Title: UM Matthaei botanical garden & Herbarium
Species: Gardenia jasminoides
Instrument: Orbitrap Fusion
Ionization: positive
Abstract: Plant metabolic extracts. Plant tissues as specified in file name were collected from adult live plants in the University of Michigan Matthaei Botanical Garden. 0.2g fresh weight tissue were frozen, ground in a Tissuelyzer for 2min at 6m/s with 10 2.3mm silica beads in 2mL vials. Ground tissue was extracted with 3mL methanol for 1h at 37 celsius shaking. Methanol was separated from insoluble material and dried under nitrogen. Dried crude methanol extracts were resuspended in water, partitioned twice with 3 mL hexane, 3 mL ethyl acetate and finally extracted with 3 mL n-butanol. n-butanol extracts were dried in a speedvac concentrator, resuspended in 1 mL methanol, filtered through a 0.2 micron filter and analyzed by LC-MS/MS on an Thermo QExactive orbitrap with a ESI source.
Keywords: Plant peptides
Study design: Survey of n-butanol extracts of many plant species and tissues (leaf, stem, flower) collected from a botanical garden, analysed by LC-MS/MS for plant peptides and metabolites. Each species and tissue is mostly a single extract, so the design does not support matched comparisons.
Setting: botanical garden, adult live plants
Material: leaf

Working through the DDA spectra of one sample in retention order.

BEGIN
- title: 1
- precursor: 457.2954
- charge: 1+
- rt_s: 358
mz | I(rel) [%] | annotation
95.0862 | 11 | C7H11+
107.0864 | 24 | C8H11+
119.0859 | 12 | C9H11+
121.1016 | 10 | C9H13+
133.1017 | 17 | C10H13+
135.0804 | 14 | C9H11O+
135.1174 | 16 | C10H15+
137.0598 | 65 | C8H9O2+
145.1018 | 20 | C11H13+
147.1173 | 14 | C11H15+
151.0754 | 63 | C9H11O2+
157.1014 | 19 | C12H13+
159.1176 | 14 | C12H15+
161.1333 | 10 | C12H17+
163.0391 | 15 | C9H7O3+
171.1168 | 31 | C13H15+
173.1332 | 20 | C13H17+
175.1117 | 18 | C12H15O+
177.0920 | 15 | C11H13O2+
177.1276 | 32 | C12H17O+
183.1179 | 19 | 
185.1331 | 17 | C14H17+
187.1124 | 16 | C13H15O+
201.1286 | 21 | 
203.1436 | 19 | C14H19O+
205.1233 | 23 | C13H17O2+
219.1373 | 37 | C14H19O2+
231.1380 | 16 | C15H19O2+
245.1537 | 12 | C16H21O2+
353.2479 | 14 | C24H33O2+
391.2649 | 14 | 
403.2654 | 15 | 
409.2750 | 14 | C27H37O3+ (CH4O2 lost)
421.2745 | 18 | C28H37O3+ (2 H2O lost)
439.2857 | 23 | C28H39O4+ (H2O lost)
457.2940 | 100 | C28H41O5+ (precursor)
END
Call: The ion is C28H41O5+. Confidence 0.99.

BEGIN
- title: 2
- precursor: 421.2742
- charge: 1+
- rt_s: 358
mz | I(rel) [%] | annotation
95.0858 | 8 | C7H11+
107.0856 | 8 | C8H11+
109.1015 | 7 | C8H13+
119.0854 | 10 | C9H11+
121.1010 | 6 | C9H13+
125.0595 | 8 | C7H9O2+
131.0852 | 6 | C10H11+
133.1008 | 12 | C10H13+
137.0598 | 77 | C8H9O2+
143.0849 | 6 | C11H11+
145.1009 | 10 | C11H13+
151.0752 | 35 | C9H11O2+
157.1014 | 15 | C12H13+
159.1170 | 15 | C12H15+
161.1324 | 6 | C12H17+
171.1168 | 33 | C13H15+
173.1325 | 54 | C13H17+
177.0905 | 8 | C11H13O2+
177.1270 | 10 | C12H17O+
183.1169 | 32 | C14H15+
185.1322 | 13 | C14H17+
187.1474 | 8 | C14H19+
189.1270 | 7 | C13H17O+
191.1426 | 8 | C13H19O+
197.1321 | 13 | C15H17+
201.1274 | 38 | C14H17O+
203.1423 | 8 | C14H19O+
205.1213 | 10 | 
211.1467 | 6 | 
215.1432 | 17 | C15H19O+
219.1383 | 6 | C14H19O2+
233.1535 | 7 | C15H21O2+
265.1948 | 6 | C20H25+
283.1692 | 7 | C19H23O2+
403.2617 | 19 | 
421.2717 | 100 | C28H37O3+ (precursor)
END
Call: The ion is C28H37O3+. Confidence 1.00. Co-elutes with 1, which gives this ion as a fragment: possibly formed in the source.

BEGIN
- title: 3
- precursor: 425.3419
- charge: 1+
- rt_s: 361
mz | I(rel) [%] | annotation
81.0708 | 22 | C6H9+
93.0705 | 12 | C7H9+
95.0858 | 33 | C7H11+
99.0808 | 12 | C6H11O+
107.0860 | 29 | C8H11+
109.1020 | 13 | C8H13+
119.0858 | 33 | C9H11+
121.1019 | 24 | C9H13+
133.1018 | 24 | C10H13+
135.1174 | 17 | C10H15+
145.1014 | 22 | C11H13+
147.1177 | 23 | C11H15+
149.1334 | 25 | C11H17+
151.0755 | 13 | C9H11O2+
157.1018 | 14 | C12H13+
159.1176 | 20 | C12H15+
161.1328 | 16 | C12H17+
163.1484 | 27 | C12H19+
173.1333 | 16 | C13H17+
175.1486 | 19 | C13H19+
177.1641 | 14 | C13H21+
185.1325 | 14 | C14H17+
187.1483 | 40 | C14H19+
189.1644 | 21 | C14H21+
191.1803 | 19 | C14H23+
199.1480 | 30 | C15H19+
201.1643 | 18 | C15H21+
203.1800 | 21 | C15H23+
213.1647 | 21 | C16H21+
215.1805 | 14 | 
217.1594 | 20 | C15H21O+
231.1759 | 16 | 
245.1909 | 15 | C17H25O+
285.0974 | 14 | 
407.3318 | 55 | C29H43O+ (H2O lost)
425.3427 | 100 | C29H45O2+ (precursor)
END
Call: The ion is C29H45O2+. Confidence 1.00.

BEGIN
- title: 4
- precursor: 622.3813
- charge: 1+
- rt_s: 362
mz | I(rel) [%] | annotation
67.0551 | 4 | 
71.0499 | 9 | C4H7O+
73.0291 | 8 | C3H5O2+
81.0704 | 3 | 
85.0289 | 10 | C4H5O2+
85.0654 | 100 | C5H9O+
93.0703 | 26 | C7H9+
95.0860 | 8 | C7H11+
97.0290 | 9 | C5H5O2+
105.0703 | 3 | 
107.0860 | 7 | C8H11+
109.1017 | 5 | C8H13+
115.0392 | 10 | C5H7O3+
119.0858 | 6 | C9H11+
121.1016 | 5 | C9H13+
123.1167 | 3 | 
127.0393 | 7 | C6H7O3+
133.0497 | 17 | C5H9O4+
135.1168 | 14 | C10H15+
137.0960 | 28 | C9H13O+
141.1275 | 6 | C9H17O+
145.0497 | 13 | C6H9O4+
145.1009 | 9 | C11H13+
147.1174 | 6 | C11H15+
149.1328 | 8 | C11H17+
151.1113 | 11 | C10H15O+
155.1066 | 8 | C9H15O2+
159.1167 | 6 | C12H15+
163.0605 | 5 | C6H11O5+
201.1634 | 14 | C15H21+
203.1795 | 6 | C15H23+
219.1749 | 3 | 
223.0601 | 3 | 
241.0704 | 4 | 
259.0821 | 6 | C11H15O7+
295.1023 | 6 | C11H19O9+
END
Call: Likely formula C30H52O12 ([M+NH4]+, ion C30H56NO12+). Confidence 0.92.

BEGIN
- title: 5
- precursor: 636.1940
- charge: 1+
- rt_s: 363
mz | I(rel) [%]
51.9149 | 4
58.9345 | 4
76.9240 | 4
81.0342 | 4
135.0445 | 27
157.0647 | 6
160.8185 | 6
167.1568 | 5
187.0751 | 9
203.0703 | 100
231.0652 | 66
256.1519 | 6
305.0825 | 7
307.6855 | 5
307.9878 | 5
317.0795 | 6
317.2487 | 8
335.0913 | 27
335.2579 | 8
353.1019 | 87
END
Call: Unknown.

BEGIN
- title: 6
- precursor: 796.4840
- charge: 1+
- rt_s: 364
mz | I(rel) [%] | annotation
71.0498 | 21 | 
81.0705 | 4 | C6H9+
83.0496 | 5 | 
85.0289 | 43 | C4H5O2+
95.0860 | 11 | C7H11+
109.1016 | 9 | C8H13+
111.0444 | 8 | C6H7O2+
121.1016 | 5 | C9H13+
123.1170 | 8 | C9H15+
129.0548 | 31 | C6H9O3+
135.1169 | 6 | C10H15+
137.1325 | 7 | C10H17+
141.0182 | 8 | C6H5O4+
147.0651 | 13 | C6H11O4+
149.1324 | 13 | C11H17+
159.0284 | 6 | C6H7O5+
163.1477 | 5 | C12H19+
164.0922 | 5 | 
177.1637 | 11 | C13H21+
189.1637 | 16 | C14H21+
191.1794 | 50 | C14H23+
201.1637 | 21 | C15H21+
203.1794 | 39 | C15H23+
205.1951 | 47 | C15H25+
217.1952 | 11 | C16H25+
231.2108 | 4 | 
235.1693 | 10 | C15H23O2+
245.2260 | 6 | C18H29+
247.1693 | 33 | C16H23O2+
249.1848 | 10 | C16H25O2+
261.1846 | 16 | C17H25O2+
287.0748 | 5 | 
289.2162 | 5 | 
305.0866 | 8 | C12H17O9+
393.3518 | 19 | C29H45+
439.3570 | 100 | C30H47O2+
END
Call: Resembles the [M+NH4]+ spectrum of Zingibroside R1 (CC1(C)CCC2(C(=O)O)CCC3(C)C(=CCC4C5(C)CCC(OC6OC(C(=O)O)C(O)C(O)C6OC6OC(CO)C(O)C(O)C6O)C(C)(C)C5CCC43C)C2C1, m/z 812.4791); the precursor differs by -O. That gives C42H66O13 ([M+NH4]+). Probably one oxygen fewer (a deoxy form); the site is not known. The scaffold is a hypothesis.

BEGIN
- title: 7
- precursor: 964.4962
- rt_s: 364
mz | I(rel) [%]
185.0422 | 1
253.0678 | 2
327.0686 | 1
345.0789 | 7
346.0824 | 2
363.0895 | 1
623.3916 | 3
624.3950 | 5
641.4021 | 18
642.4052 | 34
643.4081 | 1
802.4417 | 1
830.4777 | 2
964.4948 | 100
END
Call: No confident match or formula.

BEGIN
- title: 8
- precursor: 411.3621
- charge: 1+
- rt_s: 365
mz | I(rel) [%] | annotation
81.0704 | 9 | C6H9+
83.0860 | 4 | C6H11+
93.0703 | 5 | C7H9+
95.0860 | 33 | C7H11+
107.0859 | 14 | C8H11+
109.1015 | 19 | C8H13+
119.0857 | 5 | C9H11+
121.1014 | 17 | C9H13+
123.1170 | 10 | C9H15+
133.1013 | 6 | C10H13+
135.1170 | 14 | C10H15+
137.1326 | 3 | C10H17+
147.1167 | 7 | C11H15+
149.1325 | 28 | C11H17+
161.1327 | 10 | C12H17+
163.1481 | 61 | C12H19+
173.1328 | 3 | 
175.1480 | 17 | C13H19+
177.1637 | 29 | C13H21+
179.1428 | 7 | 
187.1481 | 12 | C14H19+
189.1639 | 27 | C14H21+
191.1793 | 23 | C14H23+
201.1636 | 6 | C15H21+
203.1794 | 44 | C15H23+
205.1951 | 6 | C15H25+
207.1746 | 5 | C14H23O+
215.1798 | 5 | C16H23+
217.1948 | 8 | C16H25+
229.1949 | 4 | C17H25+
231.2106 | 20 | C17H27+
233.1897 | 7 | C16H25O+
233.2262 | 4 | 
297.2580 | 4 | 
393.3512 | 14 | C29H45+ (H2O lost)
411.3621 | 100 | C29H47O+ (precursor)
END
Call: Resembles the [M+H-H2O]+ spectrum of Oleanolic acid (CC1(C)CCC2(C(=O)O)CCC3(C)C(=CCC4C5(C)CCC(O)C(C)(C)C5CCC43C)C2C1, m/z 439.3571); the precursor differs by -CO. That gives C29H47O+. Treat the relationship as a lead only.

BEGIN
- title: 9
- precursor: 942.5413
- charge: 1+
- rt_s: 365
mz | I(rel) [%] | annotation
71.0498 | 39 | C4H7O+
75.0448 | 7 | C3H7O2+
83.0497 | 14 | C5H7O+
85.0289 | 100 | C4H5O2+
95.0861 | 10 | C7H11+
109.1013 | 7 | C8H13+
111.0444 | 33 | C6H7O2+
113.0598 | 6 | C6H9O2+
127.0389 | 6 | C6H7O3+
129.0547 | 76 | C6H9O3+
141.0182 | 11 | C6H5O4+
147.0654 | 32 | C6H11O4+
149.1325 | 8 | C11H17+
153.0548 | 14 | C8H9O3+
159.0289 | 7 | C6H7O5+
163.0602 | 12 | C6H11O5+
171.0652 | 7 | C8H11O4+
189.1639 | 9 | C14H21+
191.1792 | 38 | C14H23+
201.1631 | 15 | C15H21+
203.1792 | 26 | C15H23+
205.1951 | 34 | C15H25+
217.1949 | 6 | C16H25+
235.1690 | 7 | C15H23O2+
239.0914 | 27 | C12H15O5+
247.1701 | 18 | C16H23O2+
249.1848 | 12 | C16H25O2+
257.1019 | 13 | C12H17O6+
261.1852 | 7 | C17H25O2+
275.1118 | 12 | C12H19O7+
287.0747 | 6 | 
293.1233 | 26 | C12H21O8+
305.0855 | 11 | 
393.3497 | 16 | 
439.3565 | 88 | C30H47O2+
440.3599 | 8 | 
END
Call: Likely formula C48H76O17 ([M+NH4]+, ion C48H80NO17+). Confidence 0.96.

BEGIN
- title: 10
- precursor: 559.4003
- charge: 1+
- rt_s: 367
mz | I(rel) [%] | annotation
81.0706 | 9 | C6H9+
85.0290 | 38 | C4H5O2+
95.0861 | 10 | C7H11+
97.0288 | 8 | C5H5O2+
107.0862 | 6 | C8H11+
109.1017 | 7 | C8H13+
119.0854 | 7 | C9H11+
121.1016 | 8 | C9H13+
127.0389 | 15 | C6H7O3+
135.1168 | 13 | C10H15+
137.1328 | 10 | C10H17+
145.0493 | 11 | C6H9O4+
145.1010 | 6 | C11H13+
149.1325 | 15 | C11H17+
161.1325 | 8 | C12H17+
163.1481 | 7 | C12H19+
173.1326 | 11 | C13H17+
175.1484 | 10 | C13H19+
187.1479 | 7 | C14H19+
189.1640 | 15 | C14H21+
191.1799 | 7 | C14H23+
203.1795 | 6 | C15H23+
207.1747 | 7 | C14H23O+
213.1633 | 6 | C16H21+
215.1797 | 9 | C16H23+
227.1787 | 7 | C17H23+
229.1945 | 7 | C17H25+
241.1962 | 8 | 
245.1905 | 6 | C17H25O+
355.3005 | 5 | C25H39O+
379.3348 | 12 | C28H43+
395.3295 | 7 | 
397.3467 | 100 | C28H45O+
523.3757 | 6 | 
541.3912 | 8 | 
559.4041 | 17 | C34H55O6+ (precursor)
END
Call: The ion is C34H55O6+. Confidence 0.97.

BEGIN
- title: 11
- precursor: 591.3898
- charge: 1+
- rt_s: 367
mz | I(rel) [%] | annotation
81.0706 | 10 | C6H9+
95.0861 | 26 | C7H11+
99.0809 | 26 | C6H11O+
105.0704 | 10 | C8H9+
107.0860 | 12 | C8H11+
109.1013 | 24 | C8H13+
119.0857 | 16 | C9H11+
121.1015 | 16 | C9H13+
123.1169 | 11 | C9H15+
133.1013 | 14 | C10H13+
135.1169 | 19 | C10H15+
137.1325 | 9 | C10H17+
139.1124 | 12 | C9H15O+
141.0184 | 18 | C6H5O4+
145.1018 | 9 | C11H13+
147.1172 | 13 | C11H15+
149.1325 | 23 | C11H17+
161.1323 | 11 | C12H17+
163.1482 | 29 | C12H19+
173.1325 | 17 | C13H17+
175.1485 | 16 | C13H19+
177.1639 | 11 | C13H21+
181.1585 | 9 | C12H21O+
187.1482 | 14 | C14H19+
189.1636 | 26 | C14H21+
191.1792 | 18 | C14H23+
203.1798 | 51 | C15H23+
207.1750 | 9 | C14H23O+
213.1644 | 9 | C16H21+
215.1809 | 8 | 
217.1947 | 11 | C16H25+
255.2104 | 13 | C19H27+
261.2216 | 13 | C18H29O+
309.2572 | 12 | C23H33+
397.3461 | 100 | C28H45O+
397.3946 | 9 | 
END
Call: The ion is C34H55O8+. Class: Steroids and steroid derivatives. Confidence 0.96.

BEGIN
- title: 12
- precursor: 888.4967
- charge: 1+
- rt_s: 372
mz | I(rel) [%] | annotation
85.0290 | 12 | C4H5O2+
119.0858 | 5 | C9H11+
127.0388 | 5 | C6H7O3+
145.0497 | 9 | C6H9O4+
149.1325 | 5 | C11H17+
159.1169 | 4 | C12H15+
161.1326 | 5 | C12H17+
173.1323 | 7 | C13H17+
175.1479 | 10 | C13H19+
187.1480 | 26 | C14H19+
189.1634 | 9 | C14H21+
191.1421 | 5 | 
193.1590 | 6 | C13H21O+
199.1481 | 11 | C15H19+
201.1637 | 22 | C15H21+
203.1431 | 5 | C14H19O+
205.1586 | 9 | C14H21O+
213.1637 | 6 | C16H21+
219.1736 | 9 | C15H23O+
233.1540 | 8 | C15H21O2+
245.1536 | 9 | C16H21O2+
247.1690 | 9 | C16H23O2+
249.1481 | 18 | C15H21O3+
259.1694 | 12 | C17H23O2+
387.3052 | 8 | C29H39+
405.3149 | 42 | C29H41O+
407.3303 | 8 | C29H43O+
421.3098 | 26 | C29H41O2+
423.3258 | 26 | C29H43O2+
425.3436 | 6 | 
433.3097 | 36 | C30H41O2+
439.3199 | 10 | C29H43O3+
451.3206 | 100 | C30H43O3+
469.3311 | 55 | C30H45O4+
487.3398 | 6 | 
547.3645 | 10 | C32H51O7+
END
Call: Likely formula C44H70O17 ([M+NH4]+, ion C44H74NO17+). Class: Prenol lipids. Confidence 0.99.

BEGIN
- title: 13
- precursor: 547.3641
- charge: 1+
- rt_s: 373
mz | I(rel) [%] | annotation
81.0703 | 18 | 
95.0859 | 23 | C7H11+
105.0703 | 18 | C8H9+
107.0858 | 23 | C8H11+
119.0858 | 24 | C9H11+
133.1013 | 21 | C10H13+
135.1167 | 16 | C10H15+
145.1012 | 20 | C11H13+
147.1171 | 23 | C11H15+
149.1328 | 16 | C11H17+
159.1170 | 26 | C12H15+
161.1326 | 17 | C12H17+
173.1324 | 36 | C13H17+
175.1480 | 52 | C13H19+
187.1482 | 78 | C14H19+
189.1642 | 31 | C14H21+
191.1434 | 18 | C13H19O+
199.1484 | 32 | C15H19+
201.1635 | 83 | C15H21+
203.1428 | 25 | C14H19O+
213.1638 | 22 | C16H21+
217.1588 | 17 | C15H21O+
219.1739 | 24 | C15H23O+
231.1749 | 17 | C16H23O+
233.1532 | 18 | C15H21O2+
245.1529 | 29 | C16H21O2+
247.1687 | 16 | C16H23O2+
249.1476 | 39 | 
259.1701 | 33 | C17H23O2+
387.3042 | 26 | 
405.3157 | 87 | C29H41O+
421.3093 | 30 | 
423.3257 | 48 | C29H43O2+
433.3111 | 63 | 
451.3214 | 100 | C30H43O3+ (C2H8O4 lost)
469.3299 | 35 | C30H45O4+ (C2H6O3 lost)
END
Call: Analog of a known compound (CC1CCC2(C(=O)O)CCC3(C)C(=CCC4C5(C)C(O)C(O)C(O)C(C)(C)C5CCC43C)C2C1(C)O); mass difference +42.0106, +C2H2O. Formula C32H50O7, [M+H]+. The formula is firmer than the structure.

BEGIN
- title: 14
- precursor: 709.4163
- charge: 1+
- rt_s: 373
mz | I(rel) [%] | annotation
81.0706 | 10 | C6H9+
95.0857 | 18 | C7H11+
119.0855 | 13 | C9H11+
145.1012 | 10 | C11H13+
161.1329 | 14 | C12H17+
173.1329 | 20 | C13H17+
175.1479 | 18 | C13H19+
185.1331 | 10 | C14H17+
187.1482 | 46 | C14H19+
189.1640 | 11 | C14H21+
199.1479 | 23 | C15H19+
201.1637 | 47 | C15H21+
203.1442 | 11 | 
203.1801 | 13 | C15H23+
205.1580 | 17 | C14H21O+
213.1639 | 10 | C16H21+
217.1589 | 10 | C15H21O+
219.1752 | 13 | C15H23O+
231.1738 | 14 | C16H23O+
233.1534 | 16 | C15H21O2+
245.1535 | 14 | C16H21O2+
247.1696 | 11 | C16H23O2+
249.1478 | 32 | C15H21O3+
259.1708 | 19 | 
273.0753 | 11 | C15H13O5+
299.1994 | 10 | 
327.2289 | 10 | 
387.3033 | 18 | 
405.3157 | 71 | C29H41O+
407.3310 | 13 | C29H43O+
421.3101 | 29 | C29H41O2+
423.3267 | 34 | C29H43O2+
425.3427 | 10 | C29H45O2+
433.3097 | 55 | 
451.3197 | 100 | C30H43O3+
469.3320 | 39 | C30H45O4+
END
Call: Likely formula C38H60O12 ([M+H]+, ion C38H61O12+). Confidence 0.92.
Possible structures for C38H60O12 [M+H]+ (probability): CC(=O)OC1CC2(C)C(CCC3(C)C2CC=C2C4C(C(=O)OC5OC(CO)C(O)C(O)C5O)(CCC(C)C4(C)O)CCC23C)C(C)(CO)C1O 0.08 | CC(=O)OC1CC2(C)C(CCC3(C)C2CC=C2C4C(O)C(C)(C)CCC4(C(=O)OC4OC(CO)C(O)C(O)C4O)CCC23C)C(C)(CO)C1O (in silico) 0.05 | CC(=O)OC1C(O)CC2(C)C(CCC3(C)C2CC=C2C4C(O)C(C)(C)CCC4(C(=O)OC4OC(CO)C(O)C(O)C4O)CCC23C)C1(C)CO (in silico) 0.04 | other 0.83

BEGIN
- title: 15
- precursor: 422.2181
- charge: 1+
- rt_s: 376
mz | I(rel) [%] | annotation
131.0495 | 3 | 
137.0599 | 2 | 
147.0441 | 3 | 
151.0755 | 4 | C9H11O2+
161.0598 | 5 | C10H9O2+
163.0754 | 31 | C10H11O2+
167.0703 | 100 | C9H11O3+
177.0909 | 6 | C11H13O2+
179.0704 | 7 | C10H11O3+
181.0861 | 7 | C10H13O3+
193.0860 | 44 | C11H13O3+
219.1010 | 3 | 
233.1165 | 3 | 
323.1280 | 5 | C20H19O4+ (C2H13NO3 lost)
355.1540 | 19 | C21H23O5+ (CH9NO2 lost)
387.1802 | 11 | C22H27O6+ (H2O + NH3 lost)
405.1906 | 22 | C22H29O7+ (NH3 lost)
END
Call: Likely formula C22H28O7 ([M+NH4]+, ion C22H32NO7+). Confidence 0.95.
Possible structures for C22H28O7 [M+NH4]+ (probability): COCC=Cc1ccc(OC(CO)Cc2cc(OC)c(O)c(OC)c2)c(OC)c1 (in silico) 0.13 | COCC=Cc1ccc(OC(CO)C(OC)c2ccc(O)c(OC)c2)c(OC)c1 0.06 | COCC=Cc1ccc(OC(COC)C(O)c2ccc(O)c(OC)c2)c(OC)c1 0.05 | other 0.76

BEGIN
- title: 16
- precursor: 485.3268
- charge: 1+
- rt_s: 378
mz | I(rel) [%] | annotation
95.0860 | 25 | C7H11+
105.0700 | 15 | C8H9+
107.0858 | 16 | C8H11+
119.0856 | 47 | C9H11+
131.0851 | 16 | C10H11+
133.1010 | 17 | C10H13+
145.1006 | 47 | C11H13+
147.1168 | 29 | C11H15+
149.1323 | 38 | C11H17+
157.1014 | 17 | C12H13+
159.1165 | 37 | C12H15+
161.1318 | 32 | C12H17+
163.0389 | 22 | 
163.1481 | 18 | C12H19+
171.1168 | 21 | C13H15+
173.1324 | 88 | C13H17+
175.1475 | 34 | C13H19+
185.1328 | 51 | C14H17+
187.1481 | 100 | C14H19+
189.1636 | 31 | C14H21+
191.1436 | 27 | C13H19O+
197.1325 | 21 | C15H17+
199.1481 | 90 | C15H19+
201.1636 | 74 | C15H21+
203.1427 | 34 | C14H19O+
205.1589 | 15 | C14H21O+
211.1476 | 14 | C16H19+
213.1636 | 22 | 
217.1584 | 23 | C15H21O+
221.1540 | 51 | 
233.1537 | 22 | 
245.1541 | 17 | C16H21O2+
247.1695 | 17 | 
419.2957 | 23 | 
431.2943 | 19 | 
449.3056 | 27 | 
END
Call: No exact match. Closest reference: Machaerogenin, CC1(CO)CC2C3=CCC4C5(C)CCC(O)C(C)(C)C5CCC4(C)C3(C)CCC23CC1OC3=O ([M+H]+ 471.3469), shifted by +13.9793 (+O -H2). Ion C30H45O5+, neutral C30H44O5. Treat the relationship as a lead only.

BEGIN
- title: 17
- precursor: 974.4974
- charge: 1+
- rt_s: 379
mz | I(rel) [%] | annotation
85.0293 | 15 | C4H5O2+
95.0863 | 8 | C7H11+
105.0186 | 21 | C3H5O4+
109.0290 | 9 | C6H5O2+
127.0388 | 24 | C6H7O3+
145.0499 | 14 | C6H9O4+
145.1015 | 7 | C11H13+
147.1170 | 6 | C11H15+
159.1170 | 6 | C12H15+
173.1332 | 13 | C13H17+
175.1491 | 11 | C13H19+
187.1481 | 20 | C14H19+
189.1643 | 10 | C14H21+
199.1488 | 13 | C15H19+
201.1634 | 19 | C15H21+
205.1591 | 8 | C14H21O+
213.1651 | 9 | 
217.1586 | 6 | C15H21O+
231.0504 | 13 | C9H11O7+
231.1740 | 8 | C16H23O+
233.1552 | 9 | 
247.1703 | 10 | C16H23O2+
249.0611 | 7 | C9H13O8+
249.1489 | 17 | C15H21O3+
259.1697 | 11 | C17H23O2+
387.3062 | 8 | 
405.3147 | 39 | C29H41O+
421.3088 | 17 | C29H41O2+
423.3253 | 28 | C29H43O2+
425.3432 | 9 | 
433.3088 | 35 | C30H41O2+
439.3227 | 13 | C32H41N+•
451.3204 | 100 | C30H43O3+
469.3316 | 45 | C30H45O4+
487.3447 | 6 | 
547.3636 | 9 | C32H51O7+
END
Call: Likely formula C47H72O20 ([M+NH4]+, ion C47H76NO20+). Confidence 0.96.

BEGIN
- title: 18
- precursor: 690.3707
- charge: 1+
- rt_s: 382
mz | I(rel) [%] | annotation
81.0339 | 6 | C5H5O+
95.0495 | 7 | C6H7O+
111.0814 | 5 | C7H11O+
145.1007 | 9 | C11H13+
163.1116 | 10 | C11H15O+
175.1122 | 14 | C12H15O+
193.1225 | 42 | C12H17O2+
209.1174 | 7 | C12H17O3+
211.1328 | 72 | C12H19O3+
227.1284 | 7 | C12H19O4+
238.7927 | 6 | 
244.9462 | 6 | 
267.1590 | 16 | C15H23O4+
278.2362 | 5 | 
283.1539 | 81 | C15H23O5+
285.1693 | 52 | C15H25O5+
306.3587 | 6 | 
350.1734 | 6 | 
383.2209 | 7 | 
415.8784 | 6 | 
475.2700 | 13 | 
493.2790 | 100 | C27H41O8+
END
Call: Likely formula C33H52O14 ([M+NH4]+, ion C33H56NO14+). Confidence 0.98.
